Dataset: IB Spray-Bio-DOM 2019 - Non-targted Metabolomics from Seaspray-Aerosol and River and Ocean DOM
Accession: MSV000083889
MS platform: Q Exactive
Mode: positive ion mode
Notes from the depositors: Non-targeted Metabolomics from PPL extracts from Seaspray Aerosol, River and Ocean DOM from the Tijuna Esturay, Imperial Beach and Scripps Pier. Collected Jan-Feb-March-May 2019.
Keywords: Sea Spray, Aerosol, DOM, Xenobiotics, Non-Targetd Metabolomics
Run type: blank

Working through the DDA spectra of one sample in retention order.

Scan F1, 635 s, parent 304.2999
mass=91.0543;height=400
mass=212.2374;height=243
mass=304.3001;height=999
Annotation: [M]+ of C21H38N: Benzododecinium, CCCCCCCCCCCC[N+](C)(C)Cc1ccccc1, or an isomer much like it. Class: Benzene and substituted derivatives.
Chance of each structure for C21H38N [M]+: Benzododecinium, CCCCCCCCCCCC[N+](C)(C)Cc1ccccc1, p=0.49 | something else, p=0.51
Peaks: 91.0543 = C7H7+ | 212.2374 = C14H30N+ | 304.3001 = precursor

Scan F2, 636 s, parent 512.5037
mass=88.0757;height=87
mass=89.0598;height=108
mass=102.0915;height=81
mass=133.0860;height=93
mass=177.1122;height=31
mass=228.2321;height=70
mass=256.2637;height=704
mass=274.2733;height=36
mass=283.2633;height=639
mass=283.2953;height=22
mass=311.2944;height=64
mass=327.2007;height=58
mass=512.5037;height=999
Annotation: The ion is C32H66NO3+.
Peaks: 88.0757 = C4H10NO+ | 102.0915 = C5H12NO+ | 228.2321 = C14H30NO+ | 256.2637 = C16H34NO+ | 283.2633 = C18H35O2+ | 311.2944 = C20H39O2+ | 512.5037 = precursor

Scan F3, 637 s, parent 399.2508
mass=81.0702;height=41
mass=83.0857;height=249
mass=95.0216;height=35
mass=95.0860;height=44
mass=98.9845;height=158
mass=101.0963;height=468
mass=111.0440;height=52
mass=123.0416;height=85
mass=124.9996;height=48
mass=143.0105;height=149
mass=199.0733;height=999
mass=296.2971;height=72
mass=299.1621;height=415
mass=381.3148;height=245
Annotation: Tentative: Tri(butoxyethyl)phosphate (C18H39O7P, [M+H]+), CCCCOCCOP(=O)(OCCOCCCC)OCCOCCCC, or a close isomer. Compound class: Organic acids and derivatives / Organic phosphoric acids and derivatives.
Peaks: 83.0857 = C6H11+ | 98.9845 = H4O4P+ | 101.0963 = C6H13O+ | 124.9996 = C2H6O4P+ | 143.0105 = C2H8O5P+ | 199.0733 = C6H16O5P+ | 299.1621 = C12H28O6P+

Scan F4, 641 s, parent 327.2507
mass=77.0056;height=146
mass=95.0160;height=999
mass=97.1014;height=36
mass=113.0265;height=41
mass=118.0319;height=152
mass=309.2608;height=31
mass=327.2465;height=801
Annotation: No confident match or formula.

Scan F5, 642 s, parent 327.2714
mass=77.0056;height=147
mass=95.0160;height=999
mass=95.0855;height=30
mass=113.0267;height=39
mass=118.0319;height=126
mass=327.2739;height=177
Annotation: Unknown.

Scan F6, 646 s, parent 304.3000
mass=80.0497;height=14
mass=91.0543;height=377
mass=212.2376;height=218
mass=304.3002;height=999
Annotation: [M]+ of C21H38N: Benzododecinium, CCCCCCCCCCCC[N+](C)(C)Cc1ccccc1, or an isomer much like it. Class: Benzene and substituted derivatives.
Chance of each structure for C21H38N [M]+: Benzododecinium, CCCCCCCCCCCC[N+](C)(C)Cc1ccccc1, p=0.49 | something else, p=0.51
Peaks: 91.0543 = C7H7+ | 212.2376 = C14H30N+ | 304.3002 = precursor

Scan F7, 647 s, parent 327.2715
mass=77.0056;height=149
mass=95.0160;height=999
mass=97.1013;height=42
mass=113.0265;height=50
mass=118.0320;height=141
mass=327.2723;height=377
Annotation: Not annotated.

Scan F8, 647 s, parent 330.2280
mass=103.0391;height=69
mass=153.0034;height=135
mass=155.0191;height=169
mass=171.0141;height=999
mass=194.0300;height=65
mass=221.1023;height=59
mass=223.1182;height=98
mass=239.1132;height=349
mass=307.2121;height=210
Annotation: No confident match or formula.

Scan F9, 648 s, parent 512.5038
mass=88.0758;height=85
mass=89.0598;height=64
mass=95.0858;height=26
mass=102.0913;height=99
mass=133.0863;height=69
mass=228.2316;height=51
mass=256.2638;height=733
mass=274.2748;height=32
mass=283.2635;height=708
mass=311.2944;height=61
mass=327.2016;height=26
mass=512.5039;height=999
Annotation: The ion is C32H66NO3+.
Peaks: 88.0758 = C4H10NO+ | 102.0913 = C5H12NO+ | 228.2316 = C14H30NO+ | 256.2638 = C16H34NO+ | 274.2748 = C16H36NO2+ | 283.2635 = C18H35O2+ | 311.2944 = C20H39O2+ | 512.5039 = precursor

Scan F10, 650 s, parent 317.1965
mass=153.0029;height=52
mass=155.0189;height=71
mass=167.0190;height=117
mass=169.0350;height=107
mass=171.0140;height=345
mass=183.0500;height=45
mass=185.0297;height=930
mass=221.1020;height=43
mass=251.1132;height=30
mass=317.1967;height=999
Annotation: No confident match or formula.

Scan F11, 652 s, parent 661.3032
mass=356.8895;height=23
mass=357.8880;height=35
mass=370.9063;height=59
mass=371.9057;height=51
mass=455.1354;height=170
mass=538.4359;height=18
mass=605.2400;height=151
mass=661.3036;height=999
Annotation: No confident match or formula.

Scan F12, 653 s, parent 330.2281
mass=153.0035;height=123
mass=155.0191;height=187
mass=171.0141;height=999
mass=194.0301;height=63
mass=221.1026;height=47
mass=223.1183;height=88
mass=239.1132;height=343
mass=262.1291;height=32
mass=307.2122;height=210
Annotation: Unassigned.

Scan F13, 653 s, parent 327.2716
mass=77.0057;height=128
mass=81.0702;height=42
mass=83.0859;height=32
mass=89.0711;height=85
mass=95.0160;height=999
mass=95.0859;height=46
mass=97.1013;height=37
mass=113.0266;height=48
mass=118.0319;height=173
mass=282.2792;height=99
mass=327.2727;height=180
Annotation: Unassigned.

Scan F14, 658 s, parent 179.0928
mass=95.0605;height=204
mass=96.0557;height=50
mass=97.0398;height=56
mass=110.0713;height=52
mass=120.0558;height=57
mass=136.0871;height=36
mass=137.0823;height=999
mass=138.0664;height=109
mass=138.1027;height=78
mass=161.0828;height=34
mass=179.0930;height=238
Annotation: The ion is C8H11N4O+.
Peaks: 95.0605 = C5H7N2+ | 96.0557 = C4H6N3+ | 97.0398 = C4H5N2O+ | 110.0713 = C5H8N3+ | 120.0558 = C6H6N3+ | 137.0823 = C6H9N4+ | 138.0664 = C6H8N3O+ | 179.0930 = precursor

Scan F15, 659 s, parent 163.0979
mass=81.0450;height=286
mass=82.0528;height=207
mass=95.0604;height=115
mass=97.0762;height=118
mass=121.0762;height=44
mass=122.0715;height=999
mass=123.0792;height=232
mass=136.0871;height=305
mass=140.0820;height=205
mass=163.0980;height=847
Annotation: The ion is C8H11N4+.
Peaks: 81.0450 = C4H5N2+ | 95.0604 = C5H7N2+ | 97.0762 = C5H9N2+ | 121.0762 = C7H9N2+ | 122.0715 = C6H8N3+ | 123.0792 = C6H9N3+• | 136.0871 = C7H10N3+ | 163.0980 = precursor

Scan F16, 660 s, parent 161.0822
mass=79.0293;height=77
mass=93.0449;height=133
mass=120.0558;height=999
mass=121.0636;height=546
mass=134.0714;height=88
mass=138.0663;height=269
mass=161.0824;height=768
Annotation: The ion is C8H9N4+.
Peaks: 79.0293 = C4H3N2+ | 93.0449 = C5H5N2+ | 120.0558 = C6H6N3+ | 121.0636 = C6H7N3+• | 134.0714 = C7H8N3+ | 161.0824 = precursor

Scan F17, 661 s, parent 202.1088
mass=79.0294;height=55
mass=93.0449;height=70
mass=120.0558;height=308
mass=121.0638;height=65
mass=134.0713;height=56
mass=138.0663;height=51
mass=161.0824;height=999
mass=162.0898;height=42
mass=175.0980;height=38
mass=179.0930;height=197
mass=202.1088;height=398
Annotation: The ion is C10H12N5+.
Peaks: 79.0294 = C4H3N2+ | 93.0449 = C5H5N2+ | 120.0558 = C6H6N3+ | 134.0713 = C7H8N3+ | 161.0824 = C8H9N4+ | 202.1088 = precursor

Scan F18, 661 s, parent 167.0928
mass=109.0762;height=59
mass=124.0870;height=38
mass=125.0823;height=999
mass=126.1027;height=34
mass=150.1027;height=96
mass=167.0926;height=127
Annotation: Ion C7H11N4O+, likely [M+H]+ of C7H10N4O; structure open. Class: Organonitrogen compounds.
Chance of each structure for C7H10N4O [M+H]+: CC(=O)Nc1nc(C)nc(C)n1 (in silico), p=0.06 | CC(=O)Nc1nnc(C)c(C)n1 (in silico), p=0.05 | N-[6-(methylamino)pyrimidin-4-yl]acetamide, CNc1cc(NC(C)=O)ncn1, p=0.04 | something else, p=0.85
Peaks: 109.0762 = C6H9N2+ | 125.0823 = C5H9N4+ | 167.0926 = precursor

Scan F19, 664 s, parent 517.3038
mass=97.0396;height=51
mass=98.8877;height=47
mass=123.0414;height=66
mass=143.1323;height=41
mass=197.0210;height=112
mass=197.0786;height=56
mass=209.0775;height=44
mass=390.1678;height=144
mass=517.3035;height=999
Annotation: Unknown.

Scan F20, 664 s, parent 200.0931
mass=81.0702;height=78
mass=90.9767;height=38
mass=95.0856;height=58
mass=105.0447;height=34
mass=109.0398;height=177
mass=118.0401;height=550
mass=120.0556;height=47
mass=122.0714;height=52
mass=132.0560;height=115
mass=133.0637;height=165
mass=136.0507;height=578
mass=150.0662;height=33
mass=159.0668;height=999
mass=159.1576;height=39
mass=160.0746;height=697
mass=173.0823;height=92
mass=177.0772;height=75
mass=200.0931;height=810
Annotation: The ion is C10H10N5+.
Peaks: 118.0401 = C6H4N3+ | 120.0556 = C6H6N3+ | 122.0714 = C6H8N3+ | 132.0560 = C7H6N3+ | 133.0637 = C7H7N3+• | 159.0668 = C8H7N4+ | 160.0746 = C8H8N4+• | 173.0823 = C9H9N4+ | 200.0931 = precursor

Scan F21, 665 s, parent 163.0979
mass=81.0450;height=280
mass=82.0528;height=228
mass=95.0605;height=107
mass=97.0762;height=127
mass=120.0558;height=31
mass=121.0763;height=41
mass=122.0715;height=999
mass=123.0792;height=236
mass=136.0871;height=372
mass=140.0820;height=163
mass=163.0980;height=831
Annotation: The ion is C8H11N4+.
Peaks: 81.0450 = C4H5N2+ | 95.0605 = C5H7N2+ | 97.0762 = C5H9N2+ | 121.0763 = C7H9N2+ | 122.0715 = C6H8N3+ | 123.0792 = C6H9N3+• | 136.0871 = C7H10N3+ | 163.0980 = precursor

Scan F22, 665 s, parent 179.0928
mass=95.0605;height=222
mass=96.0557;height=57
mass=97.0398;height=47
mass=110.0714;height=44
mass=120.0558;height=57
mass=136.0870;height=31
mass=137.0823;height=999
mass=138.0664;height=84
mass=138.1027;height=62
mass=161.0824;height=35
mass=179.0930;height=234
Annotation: The ion is C8H11N4O+.
Peaks: 95.0605 = C5H7N2+ | 96.0557 = C4H6N3+ | 97.0398 = C4H5N2O+ | 110.0714 = C5H8N3+ | 120.0558 = C6H6N3+ | 137.0823 = C6H9N4+ | 138.0664 = C6H8N3O+ | 179.0930 = precursor

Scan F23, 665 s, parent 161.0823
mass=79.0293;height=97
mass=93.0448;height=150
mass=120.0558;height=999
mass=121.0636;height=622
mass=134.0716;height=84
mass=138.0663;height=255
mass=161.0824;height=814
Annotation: The ion is C8H9N4+.
Peaks: 79.0293 = C4H3N2+ | 93.0448 = C5H5N2+ | 120.0558 = C6H6N3+ | 121.0636 = C6H7N3+• | 134.0716 = C7H8N3+ | 161.0824 = precursor

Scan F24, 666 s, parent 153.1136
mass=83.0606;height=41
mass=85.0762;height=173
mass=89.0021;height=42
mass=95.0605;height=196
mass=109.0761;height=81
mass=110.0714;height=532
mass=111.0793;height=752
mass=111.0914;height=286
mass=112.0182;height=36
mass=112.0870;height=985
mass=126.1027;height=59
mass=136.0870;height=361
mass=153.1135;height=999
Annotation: The ion is C7H13N4+.
Peaks: 83.0606 = C4H7N2+ | 85.0762 = C4H9N2+ | 95.0605 = C5H7N2+ | 109.0761 = C6H9N2+ | 110.0714 = C5H8N3+ | 111.0914 = C6H11N2+ | 112.0870 = C5H10N3+ | 126.1027 = C6H12N3+ | 136.0870 = C7H10N3+ | 153.1135 = precursor

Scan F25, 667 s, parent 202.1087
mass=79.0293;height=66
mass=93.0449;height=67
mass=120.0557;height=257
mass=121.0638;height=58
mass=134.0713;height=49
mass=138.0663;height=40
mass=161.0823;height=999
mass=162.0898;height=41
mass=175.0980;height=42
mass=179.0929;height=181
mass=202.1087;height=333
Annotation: The ion is C10H12N5+.
Peaks: 79.0293 = C4H3N2+ | 93.0449 = C5H5N2+ | 120.0557 = C6H6N3+ | 134.0713 = C7H8N3+ | 161.0823 = C8H9N4+ | 175.0980 = C9H11N4+ | 202.1087 = precursor

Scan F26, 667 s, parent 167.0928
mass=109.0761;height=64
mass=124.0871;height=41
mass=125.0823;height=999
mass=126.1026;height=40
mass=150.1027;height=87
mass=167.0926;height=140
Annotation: Ion C7H11N4O+, likely [M+H]+ of C7H10N4O; structure open. Class: Organonitrogen compounds.
Chance of each structure for C7H10N4O [M+H]+: CC(=O)Nc1nc(C)nc(C)n1 (in silico), p=0.06 | CC(=O)Nc1nnc(C)c(C)n1 (in silico), p=0.05 | N-[6-(methylamino)pyrimidin-4-yl]acetamide, CNc1cc(NC(C)=O)ncn1, p=0.04 | something else, p=0.85
Peaks: 109.0761 = C6H9N2+ | 124.0871 = C6H10N3+ | 125.0823 = C5H9N4+ | 167.0926 = precursor

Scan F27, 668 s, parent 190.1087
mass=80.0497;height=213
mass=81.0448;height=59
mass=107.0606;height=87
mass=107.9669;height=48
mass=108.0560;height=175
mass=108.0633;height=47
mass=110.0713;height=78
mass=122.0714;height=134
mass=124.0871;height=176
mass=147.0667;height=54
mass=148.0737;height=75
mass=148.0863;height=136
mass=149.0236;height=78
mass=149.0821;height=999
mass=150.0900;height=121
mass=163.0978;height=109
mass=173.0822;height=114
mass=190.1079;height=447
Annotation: The ion is C9H12N5+.
Peaks: 80.0497 = C5H6N+ | 81.0448 = C4H5N2+ | 107.0606 = C6H7N2+ | 108.0560 = C5H6N3+ | 110.0713 = C5H8N3+ | 122.0714 = C6H8N3+ | 124.0871 = C6H10N3+ | 147.0667 = C7H7N4+ | 148.0863 = C8H10N3+ | 149.0821 = C7H9N4+ | 150.0900 = C7H10N4+• | 163.0978 = C8H11N4+ | 173.0822 = C9H9N4+ | 190.1079 = precursor

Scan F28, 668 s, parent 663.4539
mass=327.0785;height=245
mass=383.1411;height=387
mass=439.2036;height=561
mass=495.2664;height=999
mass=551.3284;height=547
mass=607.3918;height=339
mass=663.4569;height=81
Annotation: Neutral formula C42H63O4P ([M+H]+); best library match Tris(2,4-di-tert-butylphenyl)phosphate, SMILES CC(C)(C)c1ccc(OP(=O)(Oc2ccc(C(C)(C)C)cc2C(C)(C)C)Oc2ccc(C(C)(C)C)cc2C(C)(C)C)c(C(C)(C)C)c1. Regioisomers cannot be ruled out by MS2. (Organic phosphoric acids and derivatives).
Peaks: 383.1411 = C22H24O4P+ | 439.2036 = C26H32O4P+ | 495.2664 = C30H40O4P+ | 551.3284 = C34H48O4P+ | 607.3918 = C38H56O4P+ | 663.4569 = precursor

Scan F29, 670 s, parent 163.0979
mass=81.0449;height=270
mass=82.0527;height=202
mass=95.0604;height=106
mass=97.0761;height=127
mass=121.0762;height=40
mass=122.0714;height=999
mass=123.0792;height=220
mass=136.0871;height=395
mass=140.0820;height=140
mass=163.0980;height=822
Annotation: The ion is C8H11N4+.
Peaks: 81.0449 = C4H5N2+ | 95.0604 = C5H7N2+ | 97.0761 = C5H9N2+ | 121.0762 = C7H9N2+ | 122.0714 = C6H8N3+ | 123.0792 = C6H9N3+• | 136.0871 = C7H10N3+ | 163.0980 = precursor
